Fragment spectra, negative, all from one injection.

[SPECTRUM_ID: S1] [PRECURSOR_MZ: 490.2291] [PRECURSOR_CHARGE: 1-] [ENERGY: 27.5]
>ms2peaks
59.014, 13 C2H3O2-
61.988, 10
71.014, 19 C3H3O2-
73.029, 10 C3H5O2-
85.030, 10 C4H5O2-
101.024, 22 C4H5O3-
113.025, 10 C5H5O3-
161.046, 14 C6H9O5-
315.181, 20 C16H27O6-
447.223, 100 C21H35O10-
$$$$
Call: Best ion formula, uncertain: C22H36NO11-.

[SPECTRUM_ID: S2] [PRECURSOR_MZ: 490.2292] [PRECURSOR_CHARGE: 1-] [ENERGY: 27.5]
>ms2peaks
59.014, 53 C2H3O2-
61.988, 100
71.014, 52 C3H3O2-
85.030, 20 C4H5O2-
101.024, 35 C4H5O3-
113.024, 22 C5H5O3-
161.046, 37 C6H9O5-
211.134, 28 C12H19O3-
315.181, 62 C16H27O6-
447.223, 69 C21H35O10-
$$$$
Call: Best ion formula, uncertain: C22H36NO11-.

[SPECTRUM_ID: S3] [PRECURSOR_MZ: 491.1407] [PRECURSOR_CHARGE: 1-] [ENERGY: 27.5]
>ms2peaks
123.045, 14 C7H7O2-
167.035, 22 C8H7O4-
209.045, 38 C10H9O5-
221.045, 10 C11H9O5-
239.056, 13 C11H11O6-
251.056, 100 C12H11O6-
281.066, 64 C13H13O7-
311.078, 18 C14H15O8-
371.098, 19 C16H19O10-
491.141, 13 C20H27O14- (precursor)
$$$$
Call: Ion formula C20H27O14-; adduct and structure open.

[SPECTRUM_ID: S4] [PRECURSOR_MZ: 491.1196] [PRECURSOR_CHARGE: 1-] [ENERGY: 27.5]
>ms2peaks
59.014, 32 C2H3O2-
109.030, 39 C6H5O2-
125.024, 36 C6H5O3-
153.019, 51 C7H5O4-
191.071, 29 C11H11O3-
195.030, 63 C9H7O5-
235.061, 68 C12H11O5-
255.051, 100 C11H11O7-
287.056, 27 C15H11O6-
491.119, 26 C23H23O12- (precursor)
$$$$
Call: Ion formula C23H23O12-; adduct and structure open.

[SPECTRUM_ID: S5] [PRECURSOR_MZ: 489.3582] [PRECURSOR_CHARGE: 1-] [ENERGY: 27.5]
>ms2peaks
71.050, 7 C4H7O-
81.035, 5 C5H5O-
99.045, 11 C5H7O2-
141.092, 3 C8H13O2-
143.108, 14 C8H15O2-
345.316, 4 C24H41O-
427.360, 10 C29H47O2-
445.371, 5
471.348, 29 C30H47O4-
489.358, 100 C30H49O5- (precursor)
$$$$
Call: Ion formula C30H49O5-; adduct and structure open.

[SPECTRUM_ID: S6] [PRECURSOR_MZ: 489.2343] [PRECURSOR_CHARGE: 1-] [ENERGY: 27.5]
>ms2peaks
59.014, 100 C2H3O2-
71.014, 6 C3H3O2-
85.029, 4 C4H5O2-
87.009, 6 C3H3O3-
113.024, 5 C5H5O3-
429.213, 9 C21H33O9-
447.223, 8 C21H35O10-
$$$$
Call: Ion formula C23H37O11-; adduct and structure open.

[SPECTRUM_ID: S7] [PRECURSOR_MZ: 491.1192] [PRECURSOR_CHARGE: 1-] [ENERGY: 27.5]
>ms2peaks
103.055, 10 C8H7-
147.045, 11 C9H7O2-
191.035, 100 C10H7O4-
$$$$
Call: Ion C23H23O12-, likely [M-H]- of C23H24O12; structure open.

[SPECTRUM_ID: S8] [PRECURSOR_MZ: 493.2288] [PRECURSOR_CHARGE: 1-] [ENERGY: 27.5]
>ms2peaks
59.014, 18 C2H3O2-
71.014, 20 C3H3O2-
73.029, 11 C3H5O2-
85.029, 9 C4H5O2-
101.024, 19 C4H5O3-
113.024, 9 C5H5O3-
161.045, 15 C6H9O5-
315.181, 24 C16H27O6-
447.223, 100 C21H35O10-
448.227, 5
$$$$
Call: Ion formula C22H37O12-; adduct and structure open. Class: Prenol lipids.

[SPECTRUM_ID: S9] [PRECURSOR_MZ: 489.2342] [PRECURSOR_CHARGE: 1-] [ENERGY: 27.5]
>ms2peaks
59.014, 100 C2H3O2-
73.030, 5 C3H5O2-
101.024, 6 C4H5O3-
125.024, 4 C6H5O3-
$$$$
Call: Ion formula C23H37O11-; adduct and structure open.

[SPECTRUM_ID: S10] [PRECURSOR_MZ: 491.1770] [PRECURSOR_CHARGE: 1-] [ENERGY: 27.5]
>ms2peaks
59.014, 25 C2H3O2-
71.014, 11 C3H3O2-
75.009, 10 C2H3O3-
85.029, 11 C4H5O2-
87.009, 5 C3H3O3-
99.009, 7 C4H3O3-
113.025, 13 C5H5O3-
249.061, 12 C9H13O8-
267.072, 10 C9H15O9-
491.177, 100 C21H31O13- (precursor)
$$$$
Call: Ion formula C21H31O13-; adduct and structure open.

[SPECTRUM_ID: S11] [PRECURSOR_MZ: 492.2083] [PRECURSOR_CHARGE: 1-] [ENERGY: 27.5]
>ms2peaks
59.014, 92 C2H3O2-
61.988, 26
71.014, 61 C3H3O2-
89.024, 93 C3H5O3-
101.024, 22 C4H5O3-
125.024, 46 C6H5O3-
149.045, 31 C5H9O5-
155.108, 34 C9H15O2-
233.067, 23 C9H13O7-
293.088, 100 C11H17O9-
$$$$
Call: Best ion formula, uncertain: C21H34NO12-.

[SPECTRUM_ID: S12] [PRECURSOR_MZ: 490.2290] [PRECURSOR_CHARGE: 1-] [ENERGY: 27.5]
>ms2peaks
59.014, 18 C2H3O2-
71.014, 26 C3H3O2-
85.029, 14 C4H5O2-
101.024, 28 C4H5O3-
113.024, 13 C5H5O3-
131.035, 35 C5H7O4-
161.045, 22 C6H9O5-
315.181, 100 C16H27O6-
447.223, 93 C21H35O10-
490.232, 10 C22H36NO11- (precursor)
$$$$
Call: Best ion formula, uncertain: C22H36NO11-.

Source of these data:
Species named by the depositors: Ardisia japonica
Instrument: Q Exactive
Study: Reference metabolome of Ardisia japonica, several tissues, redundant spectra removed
